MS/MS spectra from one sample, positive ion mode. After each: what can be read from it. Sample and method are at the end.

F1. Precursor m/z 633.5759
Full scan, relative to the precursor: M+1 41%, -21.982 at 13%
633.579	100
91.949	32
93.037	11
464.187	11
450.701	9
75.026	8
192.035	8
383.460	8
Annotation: Not annotated. Elutes at 1133 s. CE 27.5.

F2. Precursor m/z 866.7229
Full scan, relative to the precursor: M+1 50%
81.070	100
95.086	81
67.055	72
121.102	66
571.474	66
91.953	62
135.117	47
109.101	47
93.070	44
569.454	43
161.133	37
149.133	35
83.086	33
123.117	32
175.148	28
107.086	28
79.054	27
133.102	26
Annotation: [M+NH4]+ of TG 52:7, C55H92O6 (rule-based lipid annotation). Elutes at 1120 s. CE 27.5.
Peak assignments: 571.474 = C37H63O4+; 175.148 = C13H19+; 161.133 = C12H17+; 149.133 = C11H17+; 135.117 = C10H15+; 133.102 = C10H13+; 123.117 = C9H15+; 121.102 = C9H13+; 109.101 = C8H13+; 107.086 = C8H11+; 95.086 = C7H11+; 93.070 = C7H9+; 83.086 = C6H11+; 81.070 = C6H9+; 79.054 = C6H7+; 67.055 = C5H7+

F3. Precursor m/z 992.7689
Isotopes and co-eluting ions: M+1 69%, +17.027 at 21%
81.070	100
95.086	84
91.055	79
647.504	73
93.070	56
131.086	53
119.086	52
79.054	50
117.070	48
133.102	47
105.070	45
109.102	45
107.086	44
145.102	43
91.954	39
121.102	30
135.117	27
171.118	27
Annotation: The ion is C65H102NO6+. Class: Glycerolipids. Elutes at 1145 s. CE 27.5.
Peak assignments: 647.504 = C43H67O4+; 171.118 = C13H15+; 145.102 = C11H13+; 135.117 = C10H15+; 133.102 = C10H13+; 131.086 = C10H11+; 121.102 = C9H13+; 119.086 = C9H11+; 117.070 = C9H9+; 109.102 = C8H13+; 107.086 = C8H11+; 105.070 = C8H9+; 95.086 = C7H11+; 93.070 = C7H9+; 91.055 = C7H7+; 81.070 = C6H9+; 79.054 = C6H7+

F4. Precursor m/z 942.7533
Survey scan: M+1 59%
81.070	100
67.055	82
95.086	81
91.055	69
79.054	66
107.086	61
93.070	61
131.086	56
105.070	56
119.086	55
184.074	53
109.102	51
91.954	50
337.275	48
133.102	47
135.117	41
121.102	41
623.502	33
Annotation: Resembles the [M+NH4]+ spectrum of TG 60:12 (m/z 968.7702); the precursor differs by -C2H2. (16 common, 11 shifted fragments) Ion C61H100NO6+, neutral C61H96O6. The link is tentative. Elutes at 1122 s. CE 27.5.
Peak assignments: 623.502 = C41H67O4+; 337.275 = C21H37O3+; 184.074 = C9H12O4+•; 135.117 = C10H15+; 133.102 = C10H13+; 131.086 = C10H11+; 121.102 = C9H13+; 119.086 = C9H11+; 109.102 = C8H13+; 107.086 = C8H11+; 105.070 = C8H9+; 95.086 = C7H11+; 93.070 = C7H9+; 91.055 = C7H7+; 81.070 = C6H9+; 79.054 = C6H7+; 67.055 = C5H7+

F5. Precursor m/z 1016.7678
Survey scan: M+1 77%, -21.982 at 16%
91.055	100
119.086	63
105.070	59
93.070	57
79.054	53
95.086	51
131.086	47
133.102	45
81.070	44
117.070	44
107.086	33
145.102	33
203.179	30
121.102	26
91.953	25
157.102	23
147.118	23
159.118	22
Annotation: Ion C67H102NO6+, likely [M+NH4]+ of C67H98O6; structure open. Class: Glycerolipids. Elutes at 1119 s. CE 27.5.
Peak assignments: 203.179 = C15H23+; 159.118 = C12H15+; 157.102 = C12H13+; 147.118 = C11H15+; 145.102 = C11H13+; 133.102 = C10H13+; 131.086 = C10H11+; 121.102 = C9H13+; 119.086 = C9H11+; 117.070 = C9H9+; 107.086 = C8H11+; 105.070 = C8H9+; 95.086 = C7H11+; 93.070 = C7H9+; 91.055 = C7H7+; 81.070 = C6H9+; 79.054 = C6H7+

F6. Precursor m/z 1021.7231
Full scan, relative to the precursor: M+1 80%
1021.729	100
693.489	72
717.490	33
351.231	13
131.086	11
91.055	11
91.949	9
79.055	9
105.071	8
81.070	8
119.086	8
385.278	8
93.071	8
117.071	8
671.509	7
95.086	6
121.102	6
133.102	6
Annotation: Tentative composition C67H98NaO6+. Elutes at 1114 s. CE 27.5.
Peak assignments: 1021.729 = precursor; 671.509 = C45H67O4+; 385.278 = C25H37O3+; 351.231 = C22H32NaO2+; 133.102 = C10H13+; 131.086 = C10H11+; 121.102 = C9H13+; 119.086 = C9H11+; 117.071 = C9H9+; 105.071 = C8H9+; 95.086 = C7H11+; 93.071 = C7H9+; 91.055 = C7H7+; 81.070 = C6H9+; 79.055 = C6H7+

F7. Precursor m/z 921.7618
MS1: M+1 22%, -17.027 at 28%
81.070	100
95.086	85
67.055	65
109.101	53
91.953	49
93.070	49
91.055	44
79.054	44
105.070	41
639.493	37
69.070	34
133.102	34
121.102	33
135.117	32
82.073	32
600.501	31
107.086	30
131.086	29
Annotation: The ion is C58H101N2O6+. Another ion of the same compound would help confirm this. Elutes at 1145 s. CE 27.5.
Peak assignments: 600.501 = C38H66NO4+; 135.117 = C10H15+; 133.102 = C10H13+; 131.086 = C10H11+; 121.102 = C9H13+; 109.101 = C8H13+; 107.086 = C8H11+; 105.070 = C8H9+; 95.086 = C7H11+; 93.070 = C7H9+; 91.055 = C7H7+; 81.070 = C6H9+; 79.054 = C6H7+; 69.070 = C5H9+; 67.055 = C5H7+

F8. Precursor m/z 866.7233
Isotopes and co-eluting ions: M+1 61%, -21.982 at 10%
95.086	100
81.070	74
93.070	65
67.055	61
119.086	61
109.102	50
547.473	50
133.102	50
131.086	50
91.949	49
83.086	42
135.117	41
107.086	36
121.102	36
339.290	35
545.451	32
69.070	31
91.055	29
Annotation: Tentative composition C55H96NO6+. Elutes at 1142 s. CE 27.5.
Peak assignments: 547.473 = C35H63O4+; 339.290 = C21H39O3+; 135.117 = C10H15+; 133.102 = C10H13+; 131.086 = C10H11+; 121.102 = C9H13+; 119.086 = C9H11+; 109.102 = C8H13+; 107.086 = C8H11+; 95.086 = C7H11+; 93.070 = C7H9+; 91.055 = C7H7+; 83.086 = C6H11+; 81.070 = C6H9+; 69.070 = C5H9+; 67.055 = C5H7+

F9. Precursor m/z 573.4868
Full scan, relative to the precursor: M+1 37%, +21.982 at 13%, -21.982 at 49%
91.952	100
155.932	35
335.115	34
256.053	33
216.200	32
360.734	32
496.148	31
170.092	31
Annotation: Unassigned. Elutes at 1103 s. CE 27.5.

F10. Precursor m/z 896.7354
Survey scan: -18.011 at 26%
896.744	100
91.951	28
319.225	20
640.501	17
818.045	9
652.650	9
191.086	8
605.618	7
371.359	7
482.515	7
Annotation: No annotation. Elutes at 1135 s. CE 27.5.

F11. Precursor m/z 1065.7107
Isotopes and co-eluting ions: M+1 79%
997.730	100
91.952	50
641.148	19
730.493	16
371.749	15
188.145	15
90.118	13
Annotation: Not annotated. Elutes at 1133 s. CE 27.5.

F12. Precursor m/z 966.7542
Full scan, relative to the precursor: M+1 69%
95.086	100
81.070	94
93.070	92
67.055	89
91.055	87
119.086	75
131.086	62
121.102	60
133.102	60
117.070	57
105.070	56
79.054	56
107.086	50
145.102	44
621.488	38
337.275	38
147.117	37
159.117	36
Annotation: [M+NH4]+ of TG 60:13, C63H96O6 (rule-based lipid annotation). Only the total of carbons and double bonds is known. Elutes at 1109 s. CE 27.5.
Peak assignments: 621.488 = C41H65O4+; 337.275 = C21H37O3+; 159.117 = C12H15+; 147.117 = C11H15+; 145.102 = C11H13+; 133.102 = C10H13+; 131.086 = C10H11+; 121.102 = C9H13+; 119.086 = C9H11+; 117.070 = C9H9+; 107.086 = C8H11+; 105.070 = C8H9+; 95.086 = C7H11+; 93.070 = C7H9+; 91.055 = C7H7+; 81.070 = C6H9+; 79.054 = C6H7+; 67.055 = C5H7+

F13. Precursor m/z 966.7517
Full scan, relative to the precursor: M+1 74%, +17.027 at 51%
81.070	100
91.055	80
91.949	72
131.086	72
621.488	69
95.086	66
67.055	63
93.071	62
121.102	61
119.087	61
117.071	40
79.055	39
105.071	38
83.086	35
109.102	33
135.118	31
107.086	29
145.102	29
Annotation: Ion C63H100NO6+, likely [M+NH4]+ of C63H96O6; structure open. Class: Glycerolipids. Elutes at 1132 s. CE 27.5.
Peak assignments: 621.488 = C41H65O4+; 145.102 = C11H13+; 135.118 = C10H15+; 131.086 = C10H11+; 121.102 = C9H13+; 119.087 = C9H11+; 117.071 = C9H9+; 109.102 = C8H13+; 107.086 = C8H11+; 105.071 = C8H9+; 95.086 = C7H11+; 93.071 = C7H9+; 91.055 = C7H7+; 83.086 = C6H11+; 81.070 = C6H9+; 79.055 = C6H7+; 67.055 = C5H7+

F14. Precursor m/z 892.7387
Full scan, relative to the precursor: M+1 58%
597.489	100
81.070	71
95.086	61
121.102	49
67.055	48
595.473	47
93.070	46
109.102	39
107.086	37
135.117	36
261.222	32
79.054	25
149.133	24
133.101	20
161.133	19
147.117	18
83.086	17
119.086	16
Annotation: triacylglycerol; TG 54:8; C57H94O6; [M+NH4]+. Elutes at 1126 s. CE 27.5.
Peak assignments: 597.489 = C39H65O4+; 595.473 = C39H63O4+; 261.222 = C18H29O+; 161.133 = C12H17+; 149.133 = C11H17+; 147.117 = C11H15+; 135.117 = C10H15+; 133.101 = C10H13+; 121.102 = C9H13+; 119.086 = C9H11+; 109.102 = C8H13+; 107.086 = C8H11+; 95.086 = C7H11+; 93.070 = C7H9+; 83.086 = C6H11+; 81.070 = C6H9+; 79.054 = C6H7+; 67.055 = C5H7+

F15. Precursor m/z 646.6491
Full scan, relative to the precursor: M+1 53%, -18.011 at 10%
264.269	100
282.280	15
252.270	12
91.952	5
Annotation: [M+H-H2O]+ of Cer 18:1;O2/25:0, C43H85NO3 (rule-based lipid annotation). Elutes at 1109 s. CE 27.5.
Peak assignments: 282.280 = C18H36NO+; 264.269 = C18H34N+; 252.270 = C17H34N+

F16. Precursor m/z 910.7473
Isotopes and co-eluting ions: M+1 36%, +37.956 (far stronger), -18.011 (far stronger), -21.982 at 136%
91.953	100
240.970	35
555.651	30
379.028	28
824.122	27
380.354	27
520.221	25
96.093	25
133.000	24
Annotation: Unassigned. Elutes at 1138 s. CE 27.5.

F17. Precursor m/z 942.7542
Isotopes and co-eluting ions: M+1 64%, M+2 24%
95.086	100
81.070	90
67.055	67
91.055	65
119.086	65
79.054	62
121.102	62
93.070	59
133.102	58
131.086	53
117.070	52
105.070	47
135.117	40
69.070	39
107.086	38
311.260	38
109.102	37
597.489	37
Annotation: Ion C61H100NO6+, likely [M+NH4]+ of C61H96O6; structure open. Class: Glycerolipids. Elutes at 1145 s. CE 27.5.
Peak assignments: 597.489 = C39H65O4+; 311.260 = C19H35O3+; 135.117 = C10H15+; 133.102 = C10H13+; 131.086 = C10H11+; 121.102 = C9H13+; 119.086 = C9H11+; 117.070 = C9H9+; 109.102 = C8H13+; 107.086 = C8H11+; 105.070 = C8H9+; 95.086 = C7H11+; 93.070 = C7H9+; 91.055 = C7H7+; 81.070 = C6H9+; 79.054 = C6H7+; 69.070 = C5H9+; 67.055 = C5H7+

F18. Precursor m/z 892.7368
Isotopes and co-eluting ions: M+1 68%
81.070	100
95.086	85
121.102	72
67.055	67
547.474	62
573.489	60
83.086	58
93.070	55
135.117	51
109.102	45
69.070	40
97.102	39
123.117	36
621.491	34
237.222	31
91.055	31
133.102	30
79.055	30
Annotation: The ion is C57H98NO6+. Class: Glycerolipids. Elutes at 1148 s. CE 27.5.
Peak assignments: 621.491 = C41H65O4+; 573.489 = C37H65O4+; 547.474 = C35H63O4+; 237.222 = C16H29O+; 135.117 = C10H15+; 133.102 = C10H13+; 123.117 = C9H15+; 121.102 = C9H13+; 109.102 = C8H13+; 97.102 = C7H13+; 95.086 = C7H11+; 93.070 = C7H9+; 91.055 = C7H7+; 83.086 = C6H11+; 81.070 = C6H9+; 79.055 = C6H7+; 69.070 = C5H9+; 67.055 = C5H7+

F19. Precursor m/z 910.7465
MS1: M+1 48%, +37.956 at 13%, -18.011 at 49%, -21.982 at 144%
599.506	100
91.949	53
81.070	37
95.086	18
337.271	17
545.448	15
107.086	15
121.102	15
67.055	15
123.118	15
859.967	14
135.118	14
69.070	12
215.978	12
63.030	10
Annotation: The ion is C55H101NNaO7+. Another ion of the same compound would help confirm this. Elutes at 1115 s. CE 27.5.
Peak assignments: 545.448 = C34H59NO4+•; 337.271 = C19H38NaO3+; 135.118 = C10H15+; 123.118 = C9H15+; 121.102 = C9H13+; 107.086 = C8H11+; 95.086 = C7H11+; 81.070 = C6H9+; 69.070 = C5H9+; 67.055 = C5H7+

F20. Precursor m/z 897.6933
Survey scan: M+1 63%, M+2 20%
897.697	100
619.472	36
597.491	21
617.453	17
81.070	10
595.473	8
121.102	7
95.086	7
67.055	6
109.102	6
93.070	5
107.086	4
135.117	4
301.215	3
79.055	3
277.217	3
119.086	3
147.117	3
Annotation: Ion C57H94NaO6+, likely [M+Na]+ of C57H94O6; structure open. Class: Glycerolipids. Elutes at 1126 s. CE 27.5.
Peak assignments: 897.697 = precursor; 617.453 = C39H62NaO4+; 301.215 = C18H30NaO2+; 277.217 = C18H29O2+; 147.117 = C11H15+; 135.117 = C10H15+; 121.102 = C9H13+; 119.086 = C9H11+; 109.102 = C8H13+; 107.086 = C8H11+; 95.086 = C7H11+; 93.070 = C7H9+; 81.070 = C6H9+; 79.055 = C6H7+; 67.055 = C5H7+

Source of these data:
Species: Mus musculus
MS platform: Thermo Q Exactive Orbitrap
Study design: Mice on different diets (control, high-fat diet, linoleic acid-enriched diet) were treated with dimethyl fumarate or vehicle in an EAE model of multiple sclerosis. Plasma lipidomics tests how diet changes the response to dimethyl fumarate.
Sample metadata: medium: control diet; treatment: dimethyl fumarate; material: blood plasma; sample source: Plasma; chromatography: Reversed phase; Thermo Acclaim C30 (150 x 2.1mm,3um)
Project: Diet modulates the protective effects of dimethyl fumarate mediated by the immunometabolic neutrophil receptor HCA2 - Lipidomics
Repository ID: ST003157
